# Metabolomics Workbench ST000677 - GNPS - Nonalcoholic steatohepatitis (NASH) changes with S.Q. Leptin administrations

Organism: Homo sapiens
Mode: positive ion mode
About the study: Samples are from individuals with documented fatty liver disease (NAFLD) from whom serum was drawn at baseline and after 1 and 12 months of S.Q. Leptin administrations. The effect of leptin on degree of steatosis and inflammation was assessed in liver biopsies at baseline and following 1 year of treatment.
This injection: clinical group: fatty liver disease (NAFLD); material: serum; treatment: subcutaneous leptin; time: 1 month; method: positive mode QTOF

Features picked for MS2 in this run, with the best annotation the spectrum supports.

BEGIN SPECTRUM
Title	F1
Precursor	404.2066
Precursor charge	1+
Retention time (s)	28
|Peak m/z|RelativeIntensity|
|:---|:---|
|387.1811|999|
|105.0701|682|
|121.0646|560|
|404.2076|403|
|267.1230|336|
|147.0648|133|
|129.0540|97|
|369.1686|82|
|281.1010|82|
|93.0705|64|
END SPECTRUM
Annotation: C22H30NO6+; most likely C22H26O6 as [M+NH4]+. No structure assigned. Estimated probability 0.99.
Possible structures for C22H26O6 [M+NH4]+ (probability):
Cc1ccc(C2OC3COC(c4ccc(C)cc4)OC3C(C(O)CO)O2)cc1, p=0.47
Cc1cccc(C2OC3COC(c4cccc(C)c4)OC3C(C(O)CO)O2)c1, p=0.06
Cc1ccccc1C1OC2COC(c3ccccc3C)OC2C(C(O)CO)O1, p=0.05
Cc1ccc(C2OCC(C3OC(c4ccc(C)cc4)OC3C(O)CO)O2)cc1, p=0.04
something else, p=0.38
Fragment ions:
93.0705 = C7H9+
105.0701 = C8H9+
121.0646 = C8H9O+
129.0540 = C6H9O3+
147.0648 = C6H11O4+
267.1230 = C14H19O5+
281.1010 = C14H17O6+
369.1686 = C22H25O5+ (loss of H2O + NH3)
387.1811 = C22H27O6+ (loss of NH3)
404.2076 = precursor

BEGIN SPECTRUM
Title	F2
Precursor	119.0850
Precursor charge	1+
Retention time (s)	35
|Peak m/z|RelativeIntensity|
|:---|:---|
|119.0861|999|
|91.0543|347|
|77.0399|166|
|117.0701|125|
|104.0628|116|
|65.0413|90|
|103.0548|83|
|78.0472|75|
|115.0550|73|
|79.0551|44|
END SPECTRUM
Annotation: Composition C9H11+; not identified further. Likely class: Benzene and substituted derivatives. Possibly formed in the source. Estimated probability 1.00.
Fragment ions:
78.0472 = C6H6+•
79.0551 = C6H7+ (loss of C3H4)
91.0543 = C7H7+ (loss of C2H4)
103.0548 = C8H7+ (loss of CH4)
104.0628 = C8H8+•
119.0861 = precursor

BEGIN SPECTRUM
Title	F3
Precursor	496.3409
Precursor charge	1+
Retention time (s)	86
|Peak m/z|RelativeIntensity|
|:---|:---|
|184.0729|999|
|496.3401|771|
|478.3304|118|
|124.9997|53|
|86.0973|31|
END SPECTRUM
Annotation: Composition C24H51NO7P+; not identified further. Likely class: Glycerophospholipids. Estimated probability 0.99.
Fragment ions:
124.9997 = C2H6O4P+
184.0729 = C5H15NO4P+
478.3304 = C24H49NO6P+ (loss of H2O)
496.3401 = precursor

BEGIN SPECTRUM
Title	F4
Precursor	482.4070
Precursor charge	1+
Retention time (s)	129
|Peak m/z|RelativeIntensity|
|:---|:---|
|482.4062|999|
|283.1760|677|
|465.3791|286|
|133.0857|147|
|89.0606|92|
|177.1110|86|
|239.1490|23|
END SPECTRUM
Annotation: C25H56NO7+; most likely C25H52O7 as [M+NH4]+. No structure assigned. Estimated probability 0.94.
Possible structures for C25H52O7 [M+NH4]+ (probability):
CCCCCCCCCCCCCOCCOCCOCCOCCOCCOCCO, p=0.22
CCCCCCCCCCCC(C)OCCOCCOCCOCCOCCOCCO (in silico), p=0.10
something else, p=0.68
Fragment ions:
283.1760 = C12H27O7+
465.3791 = C25H53O7+ (loss of NH3)
482.4062 = precursor

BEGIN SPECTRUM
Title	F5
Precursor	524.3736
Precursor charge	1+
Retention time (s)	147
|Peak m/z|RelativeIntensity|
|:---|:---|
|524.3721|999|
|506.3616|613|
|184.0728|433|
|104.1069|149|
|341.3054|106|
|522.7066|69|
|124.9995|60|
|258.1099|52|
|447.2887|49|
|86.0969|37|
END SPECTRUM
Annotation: Lipid: LPC 18:0 (C26H54NO7P, [M+H]+).
Fragment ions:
86.0969 = C5H12N+
104.1069 = C5H14NO+
124.9995 = C2H6O4P+
184.0728 = C5H15NO4P+
258.1099 = C8H21NO6P+
341.3054 = C21H41O3+
447.2887 = C23H44O6P+ (loss of C3H11NO)
506.3616 = C26H53NO6P+ (loss of H2O)
524.3721 = precursor

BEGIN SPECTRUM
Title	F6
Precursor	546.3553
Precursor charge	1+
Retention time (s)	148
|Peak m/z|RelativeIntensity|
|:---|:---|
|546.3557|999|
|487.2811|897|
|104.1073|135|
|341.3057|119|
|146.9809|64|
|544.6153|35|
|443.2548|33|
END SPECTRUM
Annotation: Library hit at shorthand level: LPC 18:0 | C26H54NO7P | [M+Na]+.
Fragment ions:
104.1073 = C5H14NO+
146.9809 = C2H5NaO4P+
341.3057 = C21H41O3+
443.2548 = C21H41NaO6P+
487.2811 = C23H45NaO7P+ (loss of C3H9N)
546.3557 = precursor

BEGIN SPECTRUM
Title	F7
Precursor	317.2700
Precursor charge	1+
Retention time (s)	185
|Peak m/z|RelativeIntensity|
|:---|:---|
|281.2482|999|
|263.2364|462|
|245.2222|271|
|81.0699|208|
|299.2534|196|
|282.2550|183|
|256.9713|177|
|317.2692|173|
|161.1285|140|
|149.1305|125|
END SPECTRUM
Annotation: Composition C18H37O4+; not identified further. Estimated probability 0.99.
Possible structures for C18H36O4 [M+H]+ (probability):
9,10-Dihydroxystearic acid, CCCCCCCCC(O)C(O)CCCCCCCC(=O)O, p=0.28
10,18-dihydroxyoctadecanoic acid, O=C(O)CCCCCCCCC(O)CCCCCCCCO, p=0.06
9,18-dihydroxyoctadecanoic acid, O=C(O)CCCCCCCC(O)CCCCCCCCCO, p=0.04
something else, p=0.62
Fragment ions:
81.0699 = C6H9+
263.2364 = C18H31O+ (loss of 3 H2O)
281.2482 = C18H33O2+ (loss of 2 H2O)
317.2692 = precursor

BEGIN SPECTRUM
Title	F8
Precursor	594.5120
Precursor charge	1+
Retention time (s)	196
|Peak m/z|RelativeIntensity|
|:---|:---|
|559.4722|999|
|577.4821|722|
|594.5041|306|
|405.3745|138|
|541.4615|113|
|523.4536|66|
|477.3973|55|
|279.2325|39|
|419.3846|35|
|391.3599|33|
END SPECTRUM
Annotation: C36H68NO5+; most likely C36H64O5 as [M+NH4]+. No structure assigned. Estimated probability 0.87.
Fragment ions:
405.3745 = C27H49O2+
523.4536 = C36H59O2+ (loss of H9NO3)
541.4615 = C36H61O3+ (loss of 2 H2O + NH3)
559.4722 = C36H63O4+ (loss of H2O + NH3)
577.4821 = C36H65O5+ (loss of NH3)
594.5041 = precursor

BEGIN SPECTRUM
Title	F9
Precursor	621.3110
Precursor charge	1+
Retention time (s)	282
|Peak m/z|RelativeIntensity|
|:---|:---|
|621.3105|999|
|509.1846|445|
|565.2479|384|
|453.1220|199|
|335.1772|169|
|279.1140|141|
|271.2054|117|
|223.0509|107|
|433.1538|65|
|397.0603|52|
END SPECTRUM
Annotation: C33H51O7P2+; most likely C33H50O7P2 as [M+H]+. No structure assigned. Estimated probability 0.95.
Possible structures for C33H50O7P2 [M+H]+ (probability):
CC(C)(C)c1ccc(OP2OCC3(CO2)COP(=O)(Oc2ccc(C(C)(C)C)cc2C(C)(C)C)OC3)c(C(C)(C)C)c1, p=0.30
CC(C)(C)c1ccc(OP2(=O)OCC3(CO2)COP(=O)(c2ccc(C(C)(C)C)cc2C(C)(C)C)OC3)c(C(C)(C)C)c1 (in silico), p=0.04
something else, p=0.66
Fragment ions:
223.0509 = C11H12O3P+
271.2054 = C19H27O+
279.1140 = C15H20O3P+
397.0603 = C17H19O7P2+
433.1538 = C19H31O7P2+
453.1220 = C21H27O7P2+
509.1846 = C25H35O7P2+
565.2479 = C29H43O7P2+ (loss of C4H8)
621.3105 = precursor

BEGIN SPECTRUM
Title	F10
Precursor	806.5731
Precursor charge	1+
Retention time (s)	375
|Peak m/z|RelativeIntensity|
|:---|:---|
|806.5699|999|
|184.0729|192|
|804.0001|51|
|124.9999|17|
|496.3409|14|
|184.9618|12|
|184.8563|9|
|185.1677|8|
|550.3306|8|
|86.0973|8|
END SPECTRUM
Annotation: [M+H]+ of PC 38:6, C46H80NO8P (rule-based lipid annotation).
Fragment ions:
124.9999 = C2H6O4P+
184.0729 = C5H15NO4P+
550.3306 = C30H49NO6P+
806.5699 = precursor

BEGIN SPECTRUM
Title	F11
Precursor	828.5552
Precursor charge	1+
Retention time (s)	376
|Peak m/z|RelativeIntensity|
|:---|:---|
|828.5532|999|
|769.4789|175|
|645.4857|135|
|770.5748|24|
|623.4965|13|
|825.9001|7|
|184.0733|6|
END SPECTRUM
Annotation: C46H80NNaO8P+; most likely C46H80NO8P as [M+Na]+. No structure assigned. Estimated probability 0.92.
Fragment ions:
769.4789 = C43H71NaO8P+ (loss of C3H9N)
828.5532 = precursor

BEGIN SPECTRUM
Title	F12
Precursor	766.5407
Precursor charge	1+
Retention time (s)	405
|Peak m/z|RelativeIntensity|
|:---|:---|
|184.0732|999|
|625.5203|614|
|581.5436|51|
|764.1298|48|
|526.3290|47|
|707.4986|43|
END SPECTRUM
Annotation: Composition C43H77NO8P+; not identified further. Estimated probability 1.00.
Fragment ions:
184.0732 = C5H15NO4P+
526.3290 = C28H49NO6P+
625.5203 = C41H69O4+
707.4986 = C41H72O7P+ (loss of C2H5NO)

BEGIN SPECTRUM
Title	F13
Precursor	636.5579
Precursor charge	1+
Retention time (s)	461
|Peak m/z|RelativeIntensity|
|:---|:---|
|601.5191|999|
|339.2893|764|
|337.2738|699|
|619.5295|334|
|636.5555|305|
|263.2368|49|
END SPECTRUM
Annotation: [M+NH4]+ of DG 18:1_18:2, C39H70O5 (rule-based lipid annotation).
Fragment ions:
263.2368 = C18H31O+
337.2738 = C21H37O3+
339.2893 = C21H39O3+
601.5191 = C39H69O4+ (loss of H2O + NH3)
619.5295 = C39H71O5+ (loss of NH3)
636.5555 = precursor

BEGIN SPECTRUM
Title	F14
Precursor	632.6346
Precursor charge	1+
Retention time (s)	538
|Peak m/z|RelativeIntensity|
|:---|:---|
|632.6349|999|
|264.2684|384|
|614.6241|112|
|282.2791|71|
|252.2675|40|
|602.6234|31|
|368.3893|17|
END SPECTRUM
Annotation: Composition C42H82NO2+; not identified further. Estimated probability 1.00.
Fragment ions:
252.2675 = C17H34N+
264.2684 = C18H34N+
282.2791 = C18H36NO+
368.3893 = C24H50NO+
602.6234 = C41H80NO+ (loss of CH2O)
614.6241 = C42H80NO+ (loss of H2O)
632.6349 = precursor

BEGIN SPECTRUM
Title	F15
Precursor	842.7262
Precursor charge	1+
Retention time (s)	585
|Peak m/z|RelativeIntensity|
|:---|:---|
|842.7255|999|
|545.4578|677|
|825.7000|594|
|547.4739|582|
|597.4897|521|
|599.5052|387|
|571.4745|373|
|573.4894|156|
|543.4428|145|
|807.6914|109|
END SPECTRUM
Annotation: Lipid: TG 50:5 (C53H92O6, [M+NH4]+). Sum composition; the individual chains are not resolved.
Fragment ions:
543.4428 = C35H59O4+
545.4578 = C35H61O4+
547.4739 = C35H63O4+
571.4745 = C37H63O4+
573.4894 = C37H65O4+
597.4897 = C39H65O4+
599.5052 = C39H67O4+
825.7000 = C53H93O6+ (loss of NH3)
842.7255 = precursor

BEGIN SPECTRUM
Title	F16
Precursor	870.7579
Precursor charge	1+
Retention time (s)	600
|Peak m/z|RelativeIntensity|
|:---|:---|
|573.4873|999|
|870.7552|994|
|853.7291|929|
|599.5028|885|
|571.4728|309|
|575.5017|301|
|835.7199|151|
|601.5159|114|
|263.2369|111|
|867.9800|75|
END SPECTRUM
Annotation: triacylglycerol; TG 52:5; C55H96O6; [M+NH4]+.
Fragment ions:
263.2369 = C18H31O+
571.4728 = C37H63O4+
573.4873 = C37H65O4+
575.5017 = C37H67O4+
599.5028 = C39H67O4+
601.5159 = C39H69O4+
835.7199 = C55H95O5+ (loss of H2O + NH3)
853.7291 = C55H97O6+ (loss of NH3)
870.7552 = precursor

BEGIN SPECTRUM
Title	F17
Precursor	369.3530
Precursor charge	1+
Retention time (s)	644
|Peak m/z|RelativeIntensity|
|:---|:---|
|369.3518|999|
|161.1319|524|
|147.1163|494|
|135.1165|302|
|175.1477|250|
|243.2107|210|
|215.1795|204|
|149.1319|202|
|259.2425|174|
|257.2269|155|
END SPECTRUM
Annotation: Composition C27H45+; not identified further. Estimated probability 1.00.
Fragment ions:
135.1165 = C10H15+
147.1163 = C11H15+
149.1319 = C11H17+
161.1319 = C12H17+
175.1477 = C13H19+
215.1795 = C16H23+
243.2107 = C18H27+
257.2269 = C19H29+
259.2425 = C19H31+
369.3518 = precursor
